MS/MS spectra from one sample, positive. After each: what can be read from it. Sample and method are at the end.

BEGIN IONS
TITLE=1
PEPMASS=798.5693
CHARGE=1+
149.0219 4
184.0725 16 C5H15NO4P+
391.2824 19 C24H39O4+
780.5533 84 C44H79NO8P+
798.5638 100 C44H81NO9P+ (precursor)
END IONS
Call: Ion C44H81NO9P+, likely [M+H]+ of C44H80NO9P; structure open. Class: Glycerophospholipids. Confidence 0.91. Retention time: 272 s.

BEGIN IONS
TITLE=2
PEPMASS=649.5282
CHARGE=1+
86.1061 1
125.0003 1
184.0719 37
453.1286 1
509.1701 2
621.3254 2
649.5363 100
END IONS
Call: Fragments are those of a sphingomyelin. Mass fits SM 30:0;O2, C35H73N2O6P, as [M+H]+. Only the total of carbons and double bonds is known. Retention time: 280 s.

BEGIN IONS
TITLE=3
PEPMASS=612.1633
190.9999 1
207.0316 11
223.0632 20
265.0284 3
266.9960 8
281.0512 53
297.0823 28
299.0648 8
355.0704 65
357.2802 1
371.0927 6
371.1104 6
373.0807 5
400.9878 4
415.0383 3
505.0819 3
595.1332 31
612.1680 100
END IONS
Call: No confident match or formula. Retention time: 332 s.

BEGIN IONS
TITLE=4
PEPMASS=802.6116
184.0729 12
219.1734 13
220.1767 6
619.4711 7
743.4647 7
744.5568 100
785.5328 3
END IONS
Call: Unassigned. Retention time: 355 s.

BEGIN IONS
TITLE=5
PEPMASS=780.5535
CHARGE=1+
184.0726 27 C5H15NO4P+
268.9973 3
281.0518 4
283.0491 6
342.0204 3
343.0159 6
355.0713 5
356.0724 6
357.0681 15
358.0692 6
359.0663 5
371.1037 6 C20H20O5P+
372.1011 5
373.1004 14
374.0994 6 C15H21NO8P+
375.0989 5 C19H20O6P+
431.0891 8
432.0909 4
433.0851 4
446.1219 3
447.1197 7
448.1201 4
449.1153 6
505.1096 4
506.1054 3
507.1070 5
745.1924 14
780.5573 100 C44H79NO8P+ (precursor)
END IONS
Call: [M+H]+ of PC 36:5, C44H78NO8P (rule-based lipid annotation). Retention time: 331 s.

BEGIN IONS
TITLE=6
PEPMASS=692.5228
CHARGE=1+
184.0730 19 C5H15NO4P+
185.0766 1
301.1395 6 C11H26O7P+
302.1479 2
413.2704 12
414.2715 15
414.4329 1
657.5430 1
692.5226 100 C37H75NO8P+ (precursor)
END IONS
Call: Level 3: PC 29:0 | C37H74NO8P | [M+H]+. Retention time: 335 s.

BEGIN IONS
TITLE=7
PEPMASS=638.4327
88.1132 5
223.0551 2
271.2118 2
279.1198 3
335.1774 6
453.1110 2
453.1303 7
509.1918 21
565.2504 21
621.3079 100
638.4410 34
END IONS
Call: No confident match or formula. Retention time: 340 s.

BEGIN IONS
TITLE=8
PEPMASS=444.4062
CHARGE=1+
111.1199 3
121.1044 9
139.1114 11 C9H15O+
185.1178 80 C10H17O3+
203.1212 6
203.1286 3
269.2508 3
297.2448 19
315.2543 23 C18H35O4+
377.3348 3
409.3531 11
427.3772 100 C26H51O4+
444.4038 25 C26H54NO4+ (precursor)
END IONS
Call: Ion C26H54NO4+, likely [M+NH4]+ of C26H50O4; structure open. Class: Fatty Acyls. Confidence 0.99. Retention time: 324 s.
Possible structures for C26H50O4 [M+NH4]+ (probability): 0.30 Dioctyl sebacate, CCCCCCCCOC(=O)CCCCCCCCC(=O)OCCCCCCCC; 0.09 bis (2ethylhexyl) sebacate, CCCCC(CC)COC(=O)CCCCCCCCC(=O)OCC(CC)CCCC; 0.07 bis(6-methylheptyl) decanedioate, CC(C)CCCCCOC(=O)CCCCCCCCC(=O)OCCCCCC(C)C; 0.54 not listed

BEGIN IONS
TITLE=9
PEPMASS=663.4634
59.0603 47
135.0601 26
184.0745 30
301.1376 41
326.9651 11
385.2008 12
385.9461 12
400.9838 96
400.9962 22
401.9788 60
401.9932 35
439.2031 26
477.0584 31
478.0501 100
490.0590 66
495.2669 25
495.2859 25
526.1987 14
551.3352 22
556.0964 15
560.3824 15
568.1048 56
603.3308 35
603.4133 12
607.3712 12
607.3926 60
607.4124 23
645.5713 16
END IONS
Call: Unassigned. Retention time: 312 s.

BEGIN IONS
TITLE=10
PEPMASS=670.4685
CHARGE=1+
119.0849 15 C9H11+
385.2960 2
519.3693 4 C31H51O6+
533.3628 2
653.4418 100 C40H61O7+
670.4700 55 C40H64NO7+ (precursor)
END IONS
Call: Best ion formula, uncertain: C40H64NO7+. Confidence 0.87. Retention time: 325 s.

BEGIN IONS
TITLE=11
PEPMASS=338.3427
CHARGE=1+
55.0563 1
57.0715 2
59.0626 1
69.0715 2
71.0864 1 C5H11+
81.0713 1
83.0856 3 C6H11+
95.0845 2 C7H11+
97.1019 3 C7H13+
107.0857 1 C8H11+
109.1014 1 C8H13+
111.1159 1 C8H15+
114.0910 1 C6H12NO+
121.1003 2 C9H13+
123.1157 1 C9H15+
125.0969 1
135.1162 3 C10H15+
149.1319 3 C11H17+
163.1467 2
177.1645 1 C13H21+
198.1844 1 C12H24NO+
240.2305 1
254.2475 1 C16H32NO+
268.2660 2
282.2810 1
303.3047 11 C22H39+
321.3153 21 C22H41O+
338.3422 100 C22H44NO+ (precursor)
END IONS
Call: Ion formula C22H44NO+; adduct and structure open. Class: Fatty Acyls. Confidence 1.00. Retention time: 270 s.

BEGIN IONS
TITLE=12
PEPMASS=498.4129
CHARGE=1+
109.1018 2
137.0918 5
165.0903 57 C10H13O2+
165.1131 2
193.0852 18 C11H13O3+
211.0967 26 C11H15O4+
372.9862 6
449.3909 2
463.3795 100 C29H51O4+
463.4567 4
481.3971 4
481.4316 2
498.4185 38 C29H56NO5+ (precursor)
END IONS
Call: Ion C29H56NO5+, likely [M+NH4]+ of C29H52O5; structure open. Confidence 0.98. Retention time: 319 s.

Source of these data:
Study design: Lipidomics of HuH-7_Lok liver cells with stable overexpression of NAFLD-associated genes (TM6SF2 wild type and E167K variant) or antisense knockdown, grown in delipidated serum medium and loaded with oleic acid. The design compares variant and wild-type overexpression with vector controls, and knockdown with scrambled controls.
Method: positive mode QTOF
Run type: pooled QC
Title: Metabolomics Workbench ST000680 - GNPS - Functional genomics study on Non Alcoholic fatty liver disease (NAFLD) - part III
